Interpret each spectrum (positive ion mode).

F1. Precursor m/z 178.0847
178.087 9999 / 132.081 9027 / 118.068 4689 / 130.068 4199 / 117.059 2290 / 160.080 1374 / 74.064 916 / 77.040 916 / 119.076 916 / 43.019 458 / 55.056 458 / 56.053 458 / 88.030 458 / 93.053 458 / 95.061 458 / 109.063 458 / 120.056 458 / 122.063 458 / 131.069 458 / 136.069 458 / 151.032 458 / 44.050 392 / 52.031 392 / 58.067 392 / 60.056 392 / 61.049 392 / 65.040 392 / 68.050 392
The ion is C10H12NO2+. Observed at 320 s.
Peaks: m/z 43.019 C2H3O+ | m/z 44.050 C2H6N+ | m/z 58.067 C3H8N+ | m/z 65.040 C5H5+ | m/z 68.050 C4H6N+ | m/z 77.040 C6H5+ | m/z 132.081 C9H10N+ | m/z 178.087 C10H12NO2+ (precursor)

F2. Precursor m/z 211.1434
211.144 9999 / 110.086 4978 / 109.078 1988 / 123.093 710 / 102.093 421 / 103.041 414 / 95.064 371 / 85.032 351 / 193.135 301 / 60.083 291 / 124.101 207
Likely formula C11H18N2O2 ([M+H]+, ion C11H19N2O2+). Observed at 333 s.
Peaks: m/z 102.093 C5H12NO+ | m/z 109.078 C6H9N2+ | m/z 123.093 C7H11N2+ | m/z 193.135 C11H17N2O+ | m/z 211.144 C11H19N2O2+ (precursor)

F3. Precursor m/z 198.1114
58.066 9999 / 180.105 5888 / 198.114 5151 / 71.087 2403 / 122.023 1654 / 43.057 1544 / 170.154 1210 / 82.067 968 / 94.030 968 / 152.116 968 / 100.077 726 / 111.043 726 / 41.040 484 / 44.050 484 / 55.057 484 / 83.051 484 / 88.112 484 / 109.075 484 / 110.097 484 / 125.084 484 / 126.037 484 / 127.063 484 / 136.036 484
Likely formula C10H15NO3 ([M+H]+, ion C10H16NO3+). Observed at 317 s.
Peaks: m/z 41.040 C3H5+ | m/z 44.050 C2H6N+ | m/z 58.066 C3H8N+ | m/z 71.087 C5H11+ | m/z 82.067 C5H8N+ | m/z 94.030 C5H4NO+ | m/z 100.077 C5H10NO+ | m/z 110.097 C7H12N+ | m/z 180.105 C10H14NO2+ | m/z 198.114 C10H16NO3+ (precursor)

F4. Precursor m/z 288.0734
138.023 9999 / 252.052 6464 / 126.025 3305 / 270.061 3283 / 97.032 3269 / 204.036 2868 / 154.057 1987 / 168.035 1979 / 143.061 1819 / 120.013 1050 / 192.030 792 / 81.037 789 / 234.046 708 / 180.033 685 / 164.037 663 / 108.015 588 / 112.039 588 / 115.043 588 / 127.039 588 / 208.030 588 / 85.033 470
Likely formula C8H17NO8S ([M+H]+, ion C8H18NO8S+). Observed at 334 s.
Ranked candidates for C8H17NO8S [M+H]+: O=C(CNCCS(=O)(=O)O)C(O)C(O)C(O)CO, p=48% | not listed, p=52%
Peaks: m/z 112.039 C5H6NO2+ | m/z 120.013 C3H6NO2S+ | m/z 126.025 C2H8NO3S+ | m/z 127.039 C6H7O3+ | m/z 138.023 C3H8NO3S+ | m/z 168.035 C4H10NO4S+ | m/z 180.033 C5H10NO4S+ | m/z 204.036 C7H10NO4S+ | m/z 208.030 C6H10NO5S+ | m/z 234.046 C8H12NO5S+

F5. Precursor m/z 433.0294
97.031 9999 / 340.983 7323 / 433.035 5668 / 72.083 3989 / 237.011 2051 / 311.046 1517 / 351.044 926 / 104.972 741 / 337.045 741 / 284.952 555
Unknown. Observed at 339 s.

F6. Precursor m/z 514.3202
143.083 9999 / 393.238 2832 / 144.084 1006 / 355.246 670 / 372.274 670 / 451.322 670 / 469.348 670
No confident match or formula. Observed at 316 s.

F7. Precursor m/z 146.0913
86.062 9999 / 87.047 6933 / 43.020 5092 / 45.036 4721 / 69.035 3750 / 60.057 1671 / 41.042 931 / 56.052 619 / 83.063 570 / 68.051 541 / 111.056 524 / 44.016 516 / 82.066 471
Neutral formula C5H11N3O2 ([M+H]+); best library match 4-guanidinobutanoic acid, SMILES N=C(N)NCCCC(=O)O. Observed at 337 s.
Peaks: m/z 68.051 C4H6N+ | m/z 69.035 C4H5O+ | m/z 86.062 C4H8NO+ | m/z 111.056 C5H7N2O+

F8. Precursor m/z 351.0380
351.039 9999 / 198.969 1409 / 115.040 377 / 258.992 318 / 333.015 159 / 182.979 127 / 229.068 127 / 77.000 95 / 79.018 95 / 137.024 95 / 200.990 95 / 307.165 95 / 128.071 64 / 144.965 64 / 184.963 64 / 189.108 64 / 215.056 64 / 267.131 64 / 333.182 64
No annotation. Observed at 338 s.

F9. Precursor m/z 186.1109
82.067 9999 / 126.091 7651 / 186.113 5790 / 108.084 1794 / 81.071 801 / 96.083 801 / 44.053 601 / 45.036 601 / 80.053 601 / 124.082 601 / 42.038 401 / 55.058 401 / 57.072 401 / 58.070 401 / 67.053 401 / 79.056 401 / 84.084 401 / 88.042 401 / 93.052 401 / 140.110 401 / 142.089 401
Likely formula C9H15NO3 ([M+H]+, ion C9H16NO3+). Observed at 328 s.
Ranked candidates for C9H15NO3 [M+H]+: 2-(1-acetylpiperidin-4-yl)acetic acid, CC(=O)N1CCC(CC(=O)O)CC1, p=13% | not listed, p=87%
Peaks: m/z 79.056 C6H7+ | m/z 81.071 C6H9+ | m/z 82.067 C5H8N+ | m/z 96.083 C6H10N+ | m/z 140.110 C8H14NO+ | m/z 186.113 C9H16NO3+ (precursor)

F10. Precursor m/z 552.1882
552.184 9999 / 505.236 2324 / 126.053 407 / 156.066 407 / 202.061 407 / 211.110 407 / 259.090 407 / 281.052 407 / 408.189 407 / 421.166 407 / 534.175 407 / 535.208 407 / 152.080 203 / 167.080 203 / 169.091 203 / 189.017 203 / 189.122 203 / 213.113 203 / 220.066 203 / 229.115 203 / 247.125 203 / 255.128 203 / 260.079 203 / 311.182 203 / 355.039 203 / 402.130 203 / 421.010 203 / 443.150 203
Not annotated. Observed at 323 s.

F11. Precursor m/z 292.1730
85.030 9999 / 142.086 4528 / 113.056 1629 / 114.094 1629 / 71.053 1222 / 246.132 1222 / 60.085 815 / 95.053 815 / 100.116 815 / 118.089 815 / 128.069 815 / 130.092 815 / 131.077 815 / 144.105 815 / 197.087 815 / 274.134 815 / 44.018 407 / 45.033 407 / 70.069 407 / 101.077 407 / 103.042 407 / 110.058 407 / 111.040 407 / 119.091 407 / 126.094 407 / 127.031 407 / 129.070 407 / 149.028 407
Level 3: CAR 6:0;O2 | C13H25NO6 | [M+H]+. Observed at 318 s.
Peaks: m/z 45.033 C2H5O+ | m/z 85.030 C4H5O2+ | m/z 114.094 C6H12NO+ | m/z 142.086 C7H12NO2+

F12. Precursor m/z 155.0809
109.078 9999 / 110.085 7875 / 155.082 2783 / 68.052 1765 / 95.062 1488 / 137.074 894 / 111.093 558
The ion is C7H11N2O2+. Observed at 324 s.
Peaks: m/z 95.062 C5H7N2+ | m/z 109.078 C6H9N2+ | m/z 111.093 C6H11N2+ | m/z 155.082 C7H11N2O2+ (precursor)

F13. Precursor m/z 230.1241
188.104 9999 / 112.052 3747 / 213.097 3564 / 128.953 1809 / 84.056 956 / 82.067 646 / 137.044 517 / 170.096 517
The ion is C8H16N5O3+. Observed at 329 s.
Peaks: m/z 82.067 C5H8N+ | m/z 84.056 C3H6N3+ | m/z 112.052 C4H6N3O+ | m/z 188.104 C7H14N3O3+

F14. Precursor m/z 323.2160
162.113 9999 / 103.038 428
The ion is C14H31N2O6+. Observed at 335 s.
Peaks: m/z 162.113 C7H16NO3+

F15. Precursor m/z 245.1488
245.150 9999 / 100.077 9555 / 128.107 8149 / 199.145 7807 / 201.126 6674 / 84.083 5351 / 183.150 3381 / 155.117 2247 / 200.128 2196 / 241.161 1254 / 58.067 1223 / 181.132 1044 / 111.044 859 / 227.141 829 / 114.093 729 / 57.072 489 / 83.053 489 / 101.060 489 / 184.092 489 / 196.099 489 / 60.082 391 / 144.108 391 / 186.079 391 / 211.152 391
Likely formula C11H20N2O4 ([M+H]+, ion C11H21N2O4+). Observed at 338 s.
Peaks: m/z 58.067 C3H8N+ | m/z 60.082 C3H10N+ | m/z 84.083 C5H10N+ | m/z 100.077 C5H10NO+ | m/z 101.060 C5H9O2+ | m/z 111.044 C6H7O2+ | m/z 114.093 C6H12NO+ | m/z 128.107 C7H14NO+ | m/z 183.150 C10H19N2O+ | m/z 186.079 C8H12NO4+ | m/z 196.099 C10H14NO3+ | m/z 199.145 C10H19N2O2+ | m/z 200.128 C10H18NO3+ | m/z 201.126 C9H17N2O3+ | m/z 227.141 C11H19N2O3+ | m/z 245.150 C11H21N2O4+ (precursor)

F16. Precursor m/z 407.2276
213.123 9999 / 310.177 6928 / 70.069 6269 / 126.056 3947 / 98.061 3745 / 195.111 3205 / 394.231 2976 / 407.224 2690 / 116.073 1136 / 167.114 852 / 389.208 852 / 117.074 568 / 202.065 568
Likely formula C20H30N4O5 ([M+H]+, ion C20H31N4O5+). Observed at 322 s.
Ranked candidates for C20H30N4O5 [M+H]+: O=C(O)C1CCCN1C(=O)C1CCCN1C(=O)C1CCCN1C(=O)C1CCCN1 (in silico), p=22% | O=C(OC(=O)C1CCCN1C(=O)C1CCCN1)C1CCCN1C(=O)C1CCCN1, p=4% | not listed, p=74%
Peaks: m/z 98.061 C5H8NO+ | m/z 116.073 C5H10NO2+ | m/z 126.056 C6H8NO2+ | m/z 167.114 C4H15N4O3+ | m/z 195.111 C5H15N4O4+ | m/z 202.065 C15H8N+ | m/z 213.123 C10H17N2O3+ | m/z 310.177 C15H24N3O4+

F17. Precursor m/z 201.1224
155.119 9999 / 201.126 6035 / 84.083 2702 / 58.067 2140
The ion is C9H17N2O3+. Observed at 340 s.
Peaks: m/z 58.067 C3H8N+ | m/z 84.083 C5H10N+ | m/z 155.119 C8H15N2O+ | m/z 201.126 C9H17N2O3+ (precursor)

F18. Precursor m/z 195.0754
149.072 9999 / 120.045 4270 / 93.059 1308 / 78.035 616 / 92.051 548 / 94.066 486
Likely formula C9H10N2O3 ([M+H]+, ion C9H11N2O3+). Observed at 338 s.
Ranked candidates for C9H10N2O3 [M+H]+: 2-[(6-methylpyridine-3-carbonyl)amino]acetic acid, Cc1ccc(C(=O)NCC(=O)O)cn1 (in silico), p=7% | 2-[(2-methylpyridine-3-carbonyl)amino]acetic acid, Cc1ncccc1C(=O)NCC(=O)O (in silico), p=3% | not listed, p=90%
Peaks: m/z 78.035 C5H4N+ | m/z 92.051 C6H6N+ | m/z 94.066 C6H8N+ | m/z 120.045 C7H6NO+ | m/z 149.072 C8H9N2O+

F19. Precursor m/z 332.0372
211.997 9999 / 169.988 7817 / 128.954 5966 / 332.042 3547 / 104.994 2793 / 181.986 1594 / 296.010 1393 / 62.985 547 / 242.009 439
Unknown. Observed at 333 s.

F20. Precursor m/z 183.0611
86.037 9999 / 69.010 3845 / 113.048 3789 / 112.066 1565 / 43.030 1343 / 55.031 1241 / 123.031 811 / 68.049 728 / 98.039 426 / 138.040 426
Likely formula C5H6N6O2 ([M+H]+, ion C5H7N6O2+). Observed at 325 s.
Peaks: m/z 69.010 C2HN2O+ | m/z 123.031 C4H3N4O+

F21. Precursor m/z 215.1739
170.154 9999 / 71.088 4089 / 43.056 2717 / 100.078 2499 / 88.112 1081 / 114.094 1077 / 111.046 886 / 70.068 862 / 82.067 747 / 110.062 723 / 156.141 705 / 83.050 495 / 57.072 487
Likely formula C11H22N2O2 ([M+H]+, ion C11H23N2O2+). Observed at 346 s.
Ranked candidates for C11H22N2O2 [M+H]+: N'-pentylhexanediamide, CCCCCNC(=O)CCCCC(N)=O, p=20% | CCC(C)CNC(=O)CCCCC(N)=O (in silico), p=7% | N'-(3-methylbutyl)hexanediamide, CC(C)CCNC(=O)CCCCC(N)=O, p=4% | not listed, p=69%
Peaks: m/z 82.067 C5H8N+ | m/z 83.050 C5H7O+ | m/z 88.112 C5H14N+ | m/z 110.062 C6H8NO+ | m/z 111.046 C6H7O2+ | m/z 114.094 C6H12NO+ | m/z 156.141 C9H18NO+ | m/z 170.154 C10H20NO+

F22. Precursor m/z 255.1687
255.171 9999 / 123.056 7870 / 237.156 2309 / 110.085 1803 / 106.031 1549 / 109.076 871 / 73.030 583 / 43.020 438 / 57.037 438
Precursor ion composition C13H23N2O3+; no structure assigned. Observed at 342 s.
Peaks: m/z 73.030 C3H5O2+ | m/z 106.031 C6H4NO+ | m/z 109.076 C6H9N2+ | m/z 123.056 C6H7N2O+ | m/z 255.171 C13H23N2O3+ (precursor)

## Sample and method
Organism or sample type: Haliotis discus hannai
Acquired on: ABI Sciex 5600 TripleTOF
Method: positive ion mode, HILIC
Treatment: 31 °C acute heat for 3 hours
Acclimation: 30 °C for 62 days
Material: hepatopancreas
Sample metadata: chromatography: HILIC; Acquity UPLC BEH Amide (100 x 2.1mm, 1.7µm); heat exposure: group H exposure to 31°C for 3hours
Title: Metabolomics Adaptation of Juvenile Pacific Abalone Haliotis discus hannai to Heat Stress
